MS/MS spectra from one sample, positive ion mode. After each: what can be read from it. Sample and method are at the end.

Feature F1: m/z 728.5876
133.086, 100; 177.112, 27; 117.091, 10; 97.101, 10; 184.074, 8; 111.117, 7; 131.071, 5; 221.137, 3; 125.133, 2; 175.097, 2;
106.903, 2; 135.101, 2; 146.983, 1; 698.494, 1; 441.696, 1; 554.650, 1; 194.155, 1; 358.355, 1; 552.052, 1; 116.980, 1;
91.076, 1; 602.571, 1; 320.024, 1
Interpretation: C38H82NO11+; most likely C38H78O11 as [M+NH4]+. No structure assigned. Likely class: Organooxygen compounds. Observed at 1965 s.
Peaks: m/z 97.101 C7H13+; m/z 111.117 C8H15+; m/z 117.091 C6H13O2+; m/z 131.071 C6H11O3+
Ranked candidates for C38H78O11 [M+NH4]+: CCCCCCCCCCCCCCCCCCOCCOCCOCCOCCOCCOCCOCCOCCOCCOCCO: 0.61; other: 0.39

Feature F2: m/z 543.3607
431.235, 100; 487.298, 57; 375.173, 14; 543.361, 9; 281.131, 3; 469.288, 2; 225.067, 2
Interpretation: C33H52O4P+; most likely C33H51O4P as [M+H]+. No structure assigned. Observed at 2266 s.
Peaks: m/z 375.173 C21H28O4P+; m/z 431.235 C25H36O4P+; m/z 487.298 C29H44O4P+; m/z 543.361 C33H52O4P+ precursor

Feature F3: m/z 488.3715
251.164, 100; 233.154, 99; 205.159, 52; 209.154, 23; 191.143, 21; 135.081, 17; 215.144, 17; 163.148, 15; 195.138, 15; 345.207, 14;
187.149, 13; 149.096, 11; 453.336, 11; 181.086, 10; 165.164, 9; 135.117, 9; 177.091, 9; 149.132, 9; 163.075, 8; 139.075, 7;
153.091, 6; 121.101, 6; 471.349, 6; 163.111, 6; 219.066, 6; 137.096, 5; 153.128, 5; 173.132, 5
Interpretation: C30H50NO4+; most likely C30H46O4 as [M+NH4]+. No structure assigned. Observed at 1891 s.
Peaks: m/z 121.101 C9H13+; m/z 135.081 C9H11O+; m/z 135.117 C10H15+; m/z 137.096 C9H13O+; m/z 139.075 C8H11O2+; m/z 149.096 C10H13O+; m/z 149.132 C11H17+; m/z 153.091 C9H13O2+; m/z 153.128 C10H17O+; m/z 163.075 C10H11O2+; m/z 163.111 C11H15O+; m/z 163.148 C12H19+; m/z 165.164 C12H21+; m/z 173.132 C13H17+; m/z 177.091 C11H13O2+; m/z 181.086 C10H13O3+; m/z 187.149 C14H19+; m/z 191.143 C13H19O+; m/z 195.138 C12H19O2+; m/z 205.159 C14H21O+; m/z 209.154 C13H21O2+; m/z 215.144 C15H19O+; m/z 219.066 C12H11O4+; m/z 233.154 C15H21O2+; m/z 251.164 C15H23O3+; m/z 345.207 C21H29O4+; m/z 453.336 C30H45O3+; m/z 471.349 C30H47O4+

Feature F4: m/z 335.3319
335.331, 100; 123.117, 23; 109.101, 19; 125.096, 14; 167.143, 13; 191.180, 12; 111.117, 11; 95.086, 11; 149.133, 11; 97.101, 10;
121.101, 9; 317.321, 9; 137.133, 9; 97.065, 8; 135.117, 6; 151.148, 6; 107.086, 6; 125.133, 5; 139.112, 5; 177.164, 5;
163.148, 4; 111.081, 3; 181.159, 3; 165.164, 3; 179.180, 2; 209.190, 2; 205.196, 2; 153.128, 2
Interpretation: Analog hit: Lactobacillic acid | CCCCCCC1CC1CCCCCCCCCC(=O)O | [M+H-H2O]+ | delta +56.0626 | +C4H8. Ion formula C23H43O+. Treat the relationship as a lead only. Observed at 2183 s.
Peaks: m/z 95.086 C7H11+; m/z 97.065 C6H9O+; m/z 97.101 C7H13+; m/z 107.086 C8H11+; m/z 109.101 C8H13+; m/z 111.081 C7H11O+; m/z 111.117 C8H15+; m/z 121.101 C9H13+; m/z 123.117 C9H15+; m/z 125.096 C8H13O+; m/z 125.133 C9H17+; m/z 135.117 C10H15+; m/z 137.133 C10H17+; m/z 139.112 C9H15O+; m/z 149.133 C11H17+; m/z 151.148 C11H19+; m/z 153.128 C10H17O+; m/z 163.148 C12H19+; m/z 165.164 C12H21+; m/z 167.143 C11H19O+; m/z 177.164 C13H21+; m/z 179.180 C13H23+; m/z 181.159 C12H21O+; m/z 191.180 C14H23+; m/z 205.196 C15H25+; m/z 209.190 C14H25O+; m/z 317.321 C23H41+; m/z 335.331 C23H43O+ precursor

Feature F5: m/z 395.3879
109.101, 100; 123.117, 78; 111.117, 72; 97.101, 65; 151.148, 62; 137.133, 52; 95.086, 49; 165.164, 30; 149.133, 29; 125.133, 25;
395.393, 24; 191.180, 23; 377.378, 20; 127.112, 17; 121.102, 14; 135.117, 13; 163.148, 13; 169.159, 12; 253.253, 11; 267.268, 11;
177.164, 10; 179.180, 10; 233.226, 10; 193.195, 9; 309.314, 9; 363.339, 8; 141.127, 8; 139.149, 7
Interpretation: C26H51O2+; most likely C26H50O2 as [M+H]+. No structure assigned. Observed at 2028 s.
Peaks: m/z 95.086 C7H11+; m/z 97.101 C7H13+; m/z 109.101 C8H13+; m/z 111.117 C8H15+; m/z 121.102 C9H13+; m/z 123.117 C9H15+; m/z 125.133 C9H17+; m/z 127.112 C8H15O+; m/z 135.117 C10H15+; m/z 137.133 C10H17+; m/z 139.149 C10H19+; m/z 141.127 C9H17O+; m/z 149.133 C11H17+; m/z 151.148 C11H19+; m/z 163.148 C12H19+; m/z 165.164 C12H21+; m/z 169.159 C11H21O+; m/z 177.164 C13H21+; m/z 179.180 C13H23+; m/z 191.180 C14H23+; m/z 193.195 C14H25+; m/z 253.253 C17H33O+; m/z 267.268 C18H35O+; m/z 309.314 C21H41O+; m/z 377.378 C26H49O+; m/z 395.393 C26H51O2+ precursor

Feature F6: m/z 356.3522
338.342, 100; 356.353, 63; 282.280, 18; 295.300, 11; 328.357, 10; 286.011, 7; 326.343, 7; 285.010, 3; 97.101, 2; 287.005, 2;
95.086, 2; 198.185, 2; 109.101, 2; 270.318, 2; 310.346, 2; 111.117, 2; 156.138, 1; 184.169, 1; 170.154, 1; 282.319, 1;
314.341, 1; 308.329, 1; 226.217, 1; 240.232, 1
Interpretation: C22H46NO2+; most likely C22H45NO2 as [M+H]+. No structure assigned. Observed at 1967 s.
Peaks: m/z 282.280 C18H36NO+; m/z 295.300 C20H39O+; m/z 326.343 C21H44NO+; m/z 328.357 C21H46NO+; m/z 338.342 C22H44NO+; m/z 356.353 C22H46NO2+ precursor
Ranked candidates for C22H45NO2 [M+H]+: Arachidoyl Ethanolamide, CCCCCCCCCCCCCCCCCCCC(=O)NCCO: 0.16; 2-(2-hydroxyethylamino)icos-3-en-1-ol, CCCCCCCCCCCCCCCCC=CC(CO)NCCO: 0.04; other: 0.80

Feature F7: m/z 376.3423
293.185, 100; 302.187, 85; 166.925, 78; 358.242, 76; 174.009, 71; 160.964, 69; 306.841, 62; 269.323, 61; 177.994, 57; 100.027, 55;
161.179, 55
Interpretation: No annotation. Observed at 1845 s.

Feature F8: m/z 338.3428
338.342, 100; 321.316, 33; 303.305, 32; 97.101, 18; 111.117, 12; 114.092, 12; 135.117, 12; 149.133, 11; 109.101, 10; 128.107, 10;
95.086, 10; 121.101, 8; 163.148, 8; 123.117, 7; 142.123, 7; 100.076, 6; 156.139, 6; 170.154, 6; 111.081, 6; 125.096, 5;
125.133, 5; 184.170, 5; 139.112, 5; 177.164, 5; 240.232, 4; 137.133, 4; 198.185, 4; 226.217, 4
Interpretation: C22H44NO+; most likely C22H43NO as [M+H]+. No structure assigned. Observed at 2312 s.
Peaks: m/z 95.086 C7H11+; m/z 97.101 C7H13+; m/z 100.076 C5H10NO+; m/z 109.101 C8H13+; m/z 111.081 C7H11O+; m/z 111.117 C8H15+; m/z 114.092 C6H12NO+; m/z 121.101 C9H13+; m/z 123.117 C9H15+; m/z 125.096 C8H13O+; m/z 125.133 C9H17+; m/z 128.107 C7H14NO+; m/z 135.117 C10H15+; m/z 137.133 C10H17+; m/z 139.112 C9H15O+; m/z 142.123 C8H16NO+; m/z 149.133 C11H17+; m/z 156.139 C9H18NO+; m/z 163.148 C12H19+; m/z 170.154 C10H20NO+; m/z 177.164 C13H21+; m/z 184.170 C11H22NO+; m/z 198.185 C12H24NO+; m/z 226.217 C14H28NO+; m/z 240.232 C15H30NO+; m/z 303.305 C22H39+; m/z 321.316 C22H41O+; m/z 338.342 C22H44NO+ precursor

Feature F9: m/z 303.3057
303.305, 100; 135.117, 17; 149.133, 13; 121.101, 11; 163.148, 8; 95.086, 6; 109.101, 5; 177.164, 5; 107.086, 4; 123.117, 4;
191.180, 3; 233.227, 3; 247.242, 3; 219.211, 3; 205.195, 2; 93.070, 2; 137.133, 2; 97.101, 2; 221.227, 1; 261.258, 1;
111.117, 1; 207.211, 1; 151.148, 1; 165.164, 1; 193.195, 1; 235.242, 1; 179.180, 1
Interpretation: The ion is C22H39+. Observed at 2268 s.
Peaks: m/z 93.070 C7H9+; m/z 95.086 C7H11+; m/z 97.101 C7H13+; m/z 107.086 C8H11+; m/z 109.101 C8H13+; m/z 111.117 C8H15+; m/z 121.101 C9H13+; m/z 123.117 C9H15+; m/z 135.117 C10H15+; m/z 137.133 C10H17+; m/z 149.133 C11H17+; m/z 151.148 C11H19+; m/z 163.148 C12H19+; m/z 165.164 C12H21+; m/z 177.164 C13H21+; m/z 191.180 C14H23+; m/z 205.195 C15H25+; m/z 207.211 C15H27+; m/z 219.211 C16H27+; m/z 221.227 C16H29+; m/z 233.227 C17H29+; m/z 247.242 C18H31+; m/z 261.258 C19H33+; m/z 303.305 C22H39+ precursor
Ranked candidates for C22H38 [M+H]+: CCC=CCC=CCC=CCC=CCCCCCCCCC (in silico): 0.11; other: 0.89

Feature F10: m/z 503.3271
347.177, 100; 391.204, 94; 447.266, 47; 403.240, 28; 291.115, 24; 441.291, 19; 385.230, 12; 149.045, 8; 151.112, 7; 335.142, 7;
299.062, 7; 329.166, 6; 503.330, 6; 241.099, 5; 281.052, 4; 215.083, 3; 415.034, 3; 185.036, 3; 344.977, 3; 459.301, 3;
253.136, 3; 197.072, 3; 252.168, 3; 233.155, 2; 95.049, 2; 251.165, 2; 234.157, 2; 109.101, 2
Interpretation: C30H48O4P+; most likely C30H47O4P as [M+H]+. No structure assigned. Likely class: Benzene and substituted derivatives. Observed at 1990 s.
Peaks: m/z 151.112 C10H15O+; m/z 241.099 C12H18O3P+; m/z 291.115 C16H20O3P+; m/z 335.142 C18H24O4P+; m/z 347.177 C20H28O3P+; m/z 391.204 C22H32O4P+; m/z 403.240 C24H36O3P+; m/z 447.266 C26H40O4P+; m/z 503.330 C30H48O4P+ precursor
Ranked candidates for C30H47O4P [M+H]+: bis(2,4-ditert-butylphenyl) 2-hydroxyethyl phosphite, CC(C)(C)c1ccc(OP(OCCO)Oc2ccc(C(C)(C)C)cc2C(C)(C)C)c(C(C)(C)C)c1: 0.29; other: 0.71

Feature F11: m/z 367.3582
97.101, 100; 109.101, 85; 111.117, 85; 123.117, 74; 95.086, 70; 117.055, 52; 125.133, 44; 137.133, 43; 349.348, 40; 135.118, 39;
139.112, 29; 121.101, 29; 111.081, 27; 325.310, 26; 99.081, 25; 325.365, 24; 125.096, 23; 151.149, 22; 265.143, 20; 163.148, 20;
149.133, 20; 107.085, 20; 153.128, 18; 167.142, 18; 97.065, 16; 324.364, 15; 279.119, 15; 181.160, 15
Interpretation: C24H47O2+; most likely C24H46O2 as [M+H]+. No structure assigned. Observed at 2389 s.
Peaks: m/z 95.086 C7H11+; m/z 97.065 C6H9O+; m/z 97.101 C7H13+; m/z 99.081 C6H11O+; m/z 107.085 C8H11+; m/z 109.101 C8H13+; m/z 111.081 C7H11O+; m/z 111.117 C8H15+; m/z 121.101 C9H13+; m/z 123.117 C9H15+; m/z 125.096 C8H13O+; m/z 125.133 C9H17+; m/z 135.118 C10H15+; m/z 137.133 C10H17+; m/z 139.112 C9H15O+; m/z 149.133 C11H17+; m/z 151.149 C11H19+; m/z 153.128 C10H17O+; m/z 163.148 C12H19+; m/z 181.160 C12H21O+; m/z 325.310 C21H41O2+; m/z 349.348 C24H45O+

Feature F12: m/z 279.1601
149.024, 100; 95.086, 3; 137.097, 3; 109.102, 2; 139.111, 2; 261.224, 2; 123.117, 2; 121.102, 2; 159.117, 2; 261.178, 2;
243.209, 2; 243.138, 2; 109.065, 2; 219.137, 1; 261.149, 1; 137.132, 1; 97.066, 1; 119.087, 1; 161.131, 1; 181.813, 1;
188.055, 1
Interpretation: Level 3: C16H22O4 | [M+H]+ | Dibutyl phthalate or isomer | CCCCOC(=O)c1ccccc1C(=O)OCCCC. Observed at 2217 s.
Peaks: m/z 95.086 C7H11+; m/z 109.102 C8H13+; m/z 119.087 C9H11+; m/z 121.102 C9H13+; m/z 123.117 C9H15+; m/z 137.097 C9H13O+; m/z 137.132 C10H17+; m/z 139.111 C9H15O+; m/z 149.024 C8H5O3+; m/z 161.131 C12H17+

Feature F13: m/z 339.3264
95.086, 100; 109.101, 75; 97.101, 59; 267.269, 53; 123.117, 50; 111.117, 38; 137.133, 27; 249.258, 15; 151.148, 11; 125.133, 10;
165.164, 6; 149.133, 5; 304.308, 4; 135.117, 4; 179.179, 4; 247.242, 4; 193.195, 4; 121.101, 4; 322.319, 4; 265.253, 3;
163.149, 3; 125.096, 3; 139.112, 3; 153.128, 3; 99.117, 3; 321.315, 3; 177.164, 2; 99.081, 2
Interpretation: C22H43O2+; most likely C22H42O2 as [M+H]+. No structure assigned. Observed at 2445 s.
Peaks: m/z 95.086 C7H11+; m/z 97.101 C7H13+; m/z 109.101 C8H13+; m/z 111.117 C8H15+; m/z 123.117 C9H15+; m/z 125.133 C9H17+; m/z 135.117 C10H15+; m/z 137.133 C10H17+; m/z 149.133 C11H17+; m/z 151.148 C11H19+; m/z 165.164 C12H21+; m/z 179.179 C13H23+; m/z 249.258 C18H33+; m/z 267.269 C18H35O+

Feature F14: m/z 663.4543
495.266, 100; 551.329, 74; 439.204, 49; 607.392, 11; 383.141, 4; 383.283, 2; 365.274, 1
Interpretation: Neutral formula C42H63O4P ([M+H]+); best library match Tris(2,4-di-tert-butylphenyl)phosphate, SMILES CC(C)(C)c1ccc(OP(=O)(Oc2ccc(C(C)(C)C)cc2C(C)(C)C)Oc2ccc(C(C)(C)C)cc2C(C)(C)C)c(C(C)(C)C)c1. Observed at 2100 s.
Peaks: m/z 383.141 C22H24O4P+; m/z 439.204 C26H32O4P+; m/z 495.266 C30H40O4P+; m/z 551.329 C34H48O4P+; m/z 607.392 C38H56O4P+

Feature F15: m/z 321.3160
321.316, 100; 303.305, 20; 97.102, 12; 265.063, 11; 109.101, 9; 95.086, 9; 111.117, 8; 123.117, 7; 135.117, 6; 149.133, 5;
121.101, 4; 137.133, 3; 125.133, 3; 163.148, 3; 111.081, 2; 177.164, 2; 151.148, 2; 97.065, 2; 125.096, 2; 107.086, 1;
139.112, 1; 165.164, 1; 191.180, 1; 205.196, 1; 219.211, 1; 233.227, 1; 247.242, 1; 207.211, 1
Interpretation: The ion is C22H41O+. Likely class: Fatty Acyls. Observed at 2254 s.
Peaks: m/z 95.086 C7H11+; m/z 97.065 C6H9O+; m/z 97.102 C7H13+; m/z 107.086 C8H11+; m/z 109.101 C8H13+; m/z 111.081 C7H11O+; m/z 111.117 C8H15+; m/z 121.101 C9H13+; m/z 123.117 C9H15+; m/z 125.096 C8H13O+; m/z 125.133 C9H17+; m/z 135.117 C10H15+; m/z 137.133 C10H17+; m/z 139.112 C9H15O+; m/z 149.133 C11H17+; m/z 151.148 C11H19+; m/z 163.148 C12H19+; m/z 165.164 C12H21+; m/z 177.164 C13H21+; m/z 191.180 C14H23+; m/z 205.196 C15H25+; m/z 207.211 C15H27+; m/z 219.211 C16H27+; m/z 233.227 C17H29+; m/z 247.242 C18H31+; m/z 303.305 C22H39+; m/z 321.316 C22H41O+ precursor

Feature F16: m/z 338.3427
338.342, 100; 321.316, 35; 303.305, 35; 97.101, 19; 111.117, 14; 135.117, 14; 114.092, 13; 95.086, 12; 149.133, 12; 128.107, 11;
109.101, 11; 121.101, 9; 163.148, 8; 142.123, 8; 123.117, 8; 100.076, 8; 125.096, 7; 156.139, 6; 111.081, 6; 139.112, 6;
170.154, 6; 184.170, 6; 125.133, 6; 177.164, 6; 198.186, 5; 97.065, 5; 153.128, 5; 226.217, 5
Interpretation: C22H44NO+; most likely C22H43NO as [M+H]+. No structure assigned. Likely class: Fatty Acyls. Observed at 2244 s.
Peaks: m/z 95.086 C7H11+; m/z 97.065 C6H9O+; m/z 97.101 C7H13+; m/z 100.076 C5H10NO+; m/z 109.101 C8H13+; m/z 111.081 C7H11O+; m/z 111.117 C8H15+; m/z 114.092 C6H12NO+; m/z 121.101 C9H13+; m/z 123.117 C9H15+; m/z 125.096 C8H13O+; m/z 125.133 C9H17+; m/z 128.107 C7H14NO+; m/z 135.117 C10H15+; m/z 139.112 C9H15O+; m/z 142.123 C8H16NO+; m/z 149.133 C11H17+; m/z 153.128 C10H17O+; m/z 156.139 C9H18NO+; m/z 163.148 C12H19+; m/z 170.154 C10H20NO+; m/z 177.164 C13H21+; m/z 184.170 C11H22NO+; m/z 198.186 C12H24NO+; m/z 226.217 C14H28NO+; m/z 303.305 C22H39+; m/z 321.316 C22H41O+; m/z 338.342 C22H44NO+ precursor

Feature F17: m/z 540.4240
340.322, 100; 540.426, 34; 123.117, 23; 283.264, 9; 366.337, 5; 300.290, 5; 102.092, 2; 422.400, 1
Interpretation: C31H58NO6+; most likely C31H57NO6 as [M+H]+. No structure assigned. Likely class: Fatty Acyls. Observed at 1995 s.
Peaks: m/z 123.117 C9H15+; m/z 283.264 C18H35O2+; m/z 300.290 C18H38NO2+; m/z 340.322 C21H42NO2+; m/z 366.337 C23H44NO2+; m/z 540.426 C31H58NO6+ precursor
Ranked candidates for C31H57NO6 [M+H]+: CCCCCCCCCCCCCCCC(=O)OCCN1C(C)(C)CC(OC(=O)CCC(=O)O)CC1(C)C (in silico): 0.22; other: 0.78

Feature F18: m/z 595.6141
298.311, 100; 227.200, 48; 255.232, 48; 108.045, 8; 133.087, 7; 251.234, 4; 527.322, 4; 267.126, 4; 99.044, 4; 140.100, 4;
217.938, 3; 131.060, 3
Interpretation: The ion is C38H79N2O2+. Observed at 2094 s.
Peaks: m/z 227.200 C14H27O2+; m/z 255.232 C16H31O2+; m/z 298.311 C19H40NO+

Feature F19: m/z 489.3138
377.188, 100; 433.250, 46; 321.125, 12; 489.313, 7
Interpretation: C29H46O4P+; most likely C29H45O4P as [M+H]+. No structure assigned. Observed at 2246 s.
Peaks: m/z 321.125 C17H22O4P+; m/z 377.188 C21H30O4P+; m/z 433.250 C25H38O4P+; m/z 489.313 C29H46O4P+ precursor
Ranked candidates for C29H45O4P [M+H]+: bis(2,4-ditert-butylphenyl) methyl phosphate, COP(=O)(Oc1ccc(C(C)(C)C)cc1C(C)(C)C)Oc1ccc(C(C)(C)C)cc1C(C)(C)C: 0.24; other: 0.76

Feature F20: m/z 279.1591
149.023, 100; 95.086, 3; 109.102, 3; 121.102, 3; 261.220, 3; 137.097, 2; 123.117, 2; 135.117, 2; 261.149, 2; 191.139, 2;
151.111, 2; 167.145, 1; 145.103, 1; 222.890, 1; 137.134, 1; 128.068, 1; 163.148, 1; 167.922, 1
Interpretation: Level 3: C16H22O4 | [M+H]+ | Dibutyl phthalate or isomer | CCCCOC(=O)c1ccccc1C(=O)OCCCC. Observed at 2086 s.
Peaks: m/z 95.086 C7H11+; m/z 109.102 C8H13+; m/z 121.102 C9H13+; m/z 123.117 C9H15+; m/z 135.117 C10H15+; m/z 137.097 C9H13O+; m/z 137.134 C10H17+; m/z 149.023 C8H5O3+

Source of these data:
Organism or sample type: Homo sapiens
Instrument: LTQ Orbitrap Velos
Study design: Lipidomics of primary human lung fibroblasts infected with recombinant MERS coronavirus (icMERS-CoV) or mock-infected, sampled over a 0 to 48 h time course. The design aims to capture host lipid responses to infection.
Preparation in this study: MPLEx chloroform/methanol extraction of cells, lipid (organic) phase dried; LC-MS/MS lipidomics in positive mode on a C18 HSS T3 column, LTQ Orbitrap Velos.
Sample: time: 24 h; method: lipidomics LC-MS/MS, HSST3 column, positive mode; treatment: mock infection (control); material: primary lung fibroblasts
Project: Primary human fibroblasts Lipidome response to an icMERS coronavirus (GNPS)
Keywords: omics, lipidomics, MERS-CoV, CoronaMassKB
